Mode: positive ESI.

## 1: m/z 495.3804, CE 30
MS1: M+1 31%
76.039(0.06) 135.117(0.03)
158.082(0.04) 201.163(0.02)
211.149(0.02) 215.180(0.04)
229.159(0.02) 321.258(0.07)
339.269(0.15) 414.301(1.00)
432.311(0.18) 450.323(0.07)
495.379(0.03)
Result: Ion C28H51N2O5+, likely [M+NH4]+ of C28H47NO5; structure open. Confidence 0.74. Elutes at 5.1 min.
Annotated peaks: 495.379: C28H51N2O5+ (precursor); 450.323: C26H44NO5+; 432.311: C26H42NO4+; 414.301: C26H40NO3+; 215.180: C16H23+; 76.039: C2H6NO2+
Candidates for C28H47NO5 [M+NH4]+, with the chance of each: CCOC(=O)CNC(=O)CCC(C)C1CCC2C3CCC4CC(O)CCC4(C)C3CC(O)C12C (0.06); CCOC(=O)CNC(=O)CCC(C)C1CCC2C3C(O)CC4CC(O)CCC4(C)C3CCC12C (0.06); CCOC1CCC2(C)C(C1)CC(O)C1C2CCC2(C)C(C(C)CCC(=O)NCC(=O)O)CCC12 (in silico) (0.03); other (0.85)

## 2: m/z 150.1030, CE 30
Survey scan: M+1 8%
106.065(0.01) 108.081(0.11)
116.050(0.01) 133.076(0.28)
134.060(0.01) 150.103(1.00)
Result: Composition C8H12N3+; not identified further. Confidence 1.00. Elutes at 4.8 min.
Annotated peaks: 150.103: C8H12N3+ (precursor); 133.076: C8H9N2+; 108.081: C7H10N+; 106.065: C7H8N+

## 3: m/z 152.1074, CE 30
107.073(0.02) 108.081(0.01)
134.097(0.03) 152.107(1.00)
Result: Ion C9H14NO+, likely [M+H]+ of C9H13NO; structure open. Confidence 0.91. Elutes at 5.0 min.
Annotated peaks: 152.107: C9H14NO+ (precursor); 134.097: C9H12N+; 108.081: C7H10N+; 107.073: C7H9N+•

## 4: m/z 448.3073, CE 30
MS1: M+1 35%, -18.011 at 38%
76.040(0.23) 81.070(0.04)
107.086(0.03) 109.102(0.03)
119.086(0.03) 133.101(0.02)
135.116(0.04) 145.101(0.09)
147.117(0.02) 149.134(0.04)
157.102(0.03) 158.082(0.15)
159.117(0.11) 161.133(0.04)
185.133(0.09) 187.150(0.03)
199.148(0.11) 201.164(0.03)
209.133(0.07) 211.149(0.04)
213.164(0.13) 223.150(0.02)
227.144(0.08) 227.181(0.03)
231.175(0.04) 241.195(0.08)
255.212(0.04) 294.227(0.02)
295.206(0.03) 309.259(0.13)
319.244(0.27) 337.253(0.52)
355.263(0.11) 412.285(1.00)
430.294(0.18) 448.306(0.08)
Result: Level 2: glycocholic acid | C26H43NO6 | [M+H-H2O]+ | C12CC(O)C3(C)C(C(C)CCC(=O)NCC(=O)O)CCC3C1C(O)CC1CC(O)CCC12C. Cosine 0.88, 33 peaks. Elutes at 5.0 min.
Annotated peaks: 448.306: C26H42NO5+ (precursor); 412.285: C26H38NO3+; 355.263: C24H35O2+; 337.253: C24H33O+; 319.244: C24H31+; 309.259: C23H33+; 241.195: C18H25+; 227.181: C17H23+; 227.144: C16H19O+; 213.164: C16H21+; 211.149: C16H19+; 209.133: C16H17+; 201.164: C15H21+; 199.148: C15H19+; 185.133: C14H17+; 161.133: C12H17+; 159.117: C12H15+; 158.082: C7H12NO3+ (piece *C(C)CCC(=O)NCC(=O)O); 157.102: C12H13+; 147.117: C11H15+; 145.101: C11H13+; 135.116: C10H15+; 133.101: C10H13+; 119.086: C9H11+; 109.102: C8H13+; 107.086: C8H11+; 81.070: C6H9+; 76.040: C2H6NO2+

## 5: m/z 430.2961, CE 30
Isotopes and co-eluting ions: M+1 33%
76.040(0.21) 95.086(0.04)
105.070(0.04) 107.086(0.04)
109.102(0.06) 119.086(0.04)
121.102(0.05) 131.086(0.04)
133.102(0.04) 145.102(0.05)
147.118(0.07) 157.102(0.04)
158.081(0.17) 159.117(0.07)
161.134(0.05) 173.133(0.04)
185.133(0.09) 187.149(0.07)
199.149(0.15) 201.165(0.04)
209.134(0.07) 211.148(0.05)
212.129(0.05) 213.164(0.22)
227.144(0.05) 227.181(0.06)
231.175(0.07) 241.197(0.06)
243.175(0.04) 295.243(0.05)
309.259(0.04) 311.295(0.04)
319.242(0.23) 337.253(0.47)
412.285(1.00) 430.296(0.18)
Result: Composition C26H40NO4+; not identified further. Confidence 1.00. Elutes at 4.9 min.
Annotated peaks: 430.296: C26H40NO4+ (precursor); 412.285: C26H38NO3+; 337.253: C24H33O+; 319.242: C24H31+; 295.243: C22H31+; 241.197: C18H25+; 231.175: C16H23O+; 227.144: C16H19O+; 213.164: C16H21+; 212.129: C11H18NO3+; 211.148: C16H19+; 209.134: C16H17+; 199.149: C15H19+; 187.149: C14H19+; 185.133: C14H17+; 161.134: C12H17+; 159.117: C12H15+; 158.081: C7H12NO3+; 147.118: C11H15+; 145.102: C11H13+; 121.102: C9H13+; 109.102: C8H13+; 107.086: C8H11+; 95.086: C7H11+; 76.040: C2H6NO2+

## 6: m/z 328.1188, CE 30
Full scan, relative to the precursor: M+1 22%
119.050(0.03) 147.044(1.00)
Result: Composition C18H18NO5+; not identified further. Confidence 0.99. Elutes at 4.7 min.
Annotated peaks: 147.044: C9H7O2+

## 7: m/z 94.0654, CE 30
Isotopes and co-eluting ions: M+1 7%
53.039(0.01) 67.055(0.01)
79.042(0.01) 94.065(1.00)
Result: Composition C6H8N+; not identified further. Confidence 1.00. Elutes at 4.8 min.
Annotated peaks: 94.065: C6H8N+ (precursor); 79.042: C5H5N+•; 67.055: C5H7+; 53.039: C4H5+

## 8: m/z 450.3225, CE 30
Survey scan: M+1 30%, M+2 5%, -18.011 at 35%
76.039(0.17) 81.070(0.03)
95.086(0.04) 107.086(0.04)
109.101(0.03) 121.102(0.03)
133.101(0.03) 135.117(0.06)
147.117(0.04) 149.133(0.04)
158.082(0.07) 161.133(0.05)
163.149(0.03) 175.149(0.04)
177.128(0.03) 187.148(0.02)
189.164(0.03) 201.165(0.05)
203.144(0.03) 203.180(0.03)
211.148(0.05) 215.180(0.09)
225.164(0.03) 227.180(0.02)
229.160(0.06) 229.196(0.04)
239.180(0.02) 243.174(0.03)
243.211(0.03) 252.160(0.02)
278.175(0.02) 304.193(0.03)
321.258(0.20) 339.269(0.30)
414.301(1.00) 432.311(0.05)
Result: [M+H]+ of C26H43NO5: Glycoursodeoxycholic acid, CC(CCC(=O)NCC(=O)O)C1CCC2C3C(O)CC4CC(O)CCC4(C)C3CCC12C, or an isomer much like it. Class: Steroids and steroid derivatives. Confidence 0.99. Elutes at 5.0 min.
Annotated peaks: 432.311: C26H42NO4+; 414.301: C26H40NO3+; 339.269: C24H35O+; 321.258: C24H33+; 229.160: C16H21O+; 215.180: C16H23+; 211.148: C16H19+; 201.165: C15H21+; 161.133: C12H17+; 158.082: C7H12NO3+; 149.133: C11H17+; 135.117: C10H15+; 76.039: C2H6NO2+
Candidates for C26H43NO5 [M+H]+, with the chance of each: glycodeoxycholic acid, CC(CCC(=O)NCC(=O)O)C1CCC2C3CCC4CC(O)CCC4(C)C3CC(O)C12C (0.30); Glycoursodeoxycholic acid, CC(CCC(=O)NCC(=O)O)C1CCC2C3C(O)CC4CC(O)CCC4(C)C3CCC12C (0.11); other (0.59)

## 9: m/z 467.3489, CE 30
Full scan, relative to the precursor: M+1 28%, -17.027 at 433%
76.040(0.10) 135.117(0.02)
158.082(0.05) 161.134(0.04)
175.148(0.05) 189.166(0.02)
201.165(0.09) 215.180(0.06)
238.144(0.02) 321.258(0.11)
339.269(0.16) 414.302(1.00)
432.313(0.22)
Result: Level 3: C26H43NO5 | [M+NH4]+ | Glycoursodeoxycholic acid or isomer | CC(CCC(=O)NCC(=O)O)C1CCC2C3C(O)CC4CC(O)CCC4(C)C3CCC12C. Elutes at 4.9 min.
Annotated peaks: 432.313: C26H42NO4+; 414.302: C26H40NO3+; 339.269: C24H35O+; 321.258: C24H33+; 215.180: C16H23+; 201.165: C15H21+; 175.148: C13H19+; 161.134: C12H17+; 158.082: C7H12NO3+; 76.040: C2H6NO2+

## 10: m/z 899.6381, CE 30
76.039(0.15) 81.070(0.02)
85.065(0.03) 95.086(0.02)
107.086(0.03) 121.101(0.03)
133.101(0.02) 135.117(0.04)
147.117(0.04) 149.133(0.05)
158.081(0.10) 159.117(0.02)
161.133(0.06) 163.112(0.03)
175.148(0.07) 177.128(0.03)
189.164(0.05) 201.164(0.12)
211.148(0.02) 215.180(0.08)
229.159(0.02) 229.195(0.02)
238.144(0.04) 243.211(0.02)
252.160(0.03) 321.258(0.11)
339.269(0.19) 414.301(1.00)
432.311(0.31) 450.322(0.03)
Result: Composition C52H87N2O10+; not identified further. Confidence 1.00. Elutes at 4.9 min.
Annotated peaks: 432.311: C26H42NO4+; 414.301: C26H40NO3+; 339.269: C24H35O+; 321.258: C24H33+; 238.144: C13H20NO3+; 215.180: C16H23+; 201.164: C15H21+; 189.164: C14H21+; 175.148: C13H19+; 161.133: C12H17+; 158.081: C7H12NO3+; 149.133: C11H17+; 76.039: C2H6NO2+

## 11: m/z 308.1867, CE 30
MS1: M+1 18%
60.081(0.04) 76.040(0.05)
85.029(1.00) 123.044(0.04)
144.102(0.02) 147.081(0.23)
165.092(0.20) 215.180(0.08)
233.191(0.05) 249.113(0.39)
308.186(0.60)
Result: Composition C17H26NO4+; not identified further. Confidence 1.00. Elutes at 5.0 min.
Annotated peaks: 308.186: C17H26NO4+ (precursor); 249.113: C14H17O4+; 233.191: C16H25O+; 215.180: C16H23+; 165.092: C10H13O2+; 147.081: C10H11O+; 123.044: C7H7O2+; 85.029: C4H5O2+; 76.040: C2H6NO2+; 60.081: C3H10N+

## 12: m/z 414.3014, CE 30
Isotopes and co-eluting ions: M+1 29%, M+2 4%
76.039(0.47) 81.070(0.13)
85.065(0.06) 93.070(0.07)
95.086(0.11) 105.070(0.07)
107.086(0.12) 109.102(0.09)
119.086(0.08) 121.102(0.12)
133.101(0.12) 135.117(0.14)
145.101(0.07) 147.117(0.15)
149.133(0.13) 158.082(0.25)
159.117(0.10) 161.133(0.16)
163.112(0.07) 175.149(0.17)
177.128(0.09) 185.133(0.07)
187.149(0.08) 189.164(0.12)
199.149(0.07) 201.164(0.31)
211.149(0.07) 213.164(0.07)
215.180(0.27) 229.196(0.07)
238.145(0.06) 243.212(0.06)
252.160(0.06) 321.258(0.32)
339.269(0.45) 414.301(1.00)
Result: Composition C26H40NO3+; not identified further. Class: Steroids and steroid derivatives. Possibly formed in the source. Confidence 1.00. Elutes at 4.9 min.
Annotated peaks: 414.301: C26H40NO3+ (precursor); 339.269: C24H35O+; 321.258: C24H33+; 252.160: C14H22NO3+; 243.212: C18H27+; 238.145: C13H20NO3+; 229.196: C17H25+; 215.180: C16H23+; 213.164: C16H21+; 211.149: C16H19+; 201.164: C15H21+; 199.149: C15H19+; 189.164: C14H21+; 187.149: C14H19+; 185.133: C14H17+; 177.128: C12H17O+; 175.149: C13H19+; 163.112: C11H15O+; 161.133: C12H17+; 159.117: C12H15+; 158.082: C7H12NO3+; 149.133: C11H17+; 147.117: C11H15+; 145.101: C11H13+; 135.117: C10H15+; 133.101: C10H13+; 121.102: C9H13+; 119.086: C9H11+; 109.102: C8H13+; 107.086: C8H11+; 105.070: C8H9+; 95.086: C7H11+; 93.070: C7H9+; 85.065: C5H9O+; 81.070: C6H9+; 76.039: C2H6NO2+

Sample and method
Source: Homo sapiens
Mass spectrometer: Thermo Q Exactive Plus Orbitrap
Material: jejunum lumen supernatant
Time: time point 9
Method: HILIC, positive mode
Run details: factor: Time point 9
Project: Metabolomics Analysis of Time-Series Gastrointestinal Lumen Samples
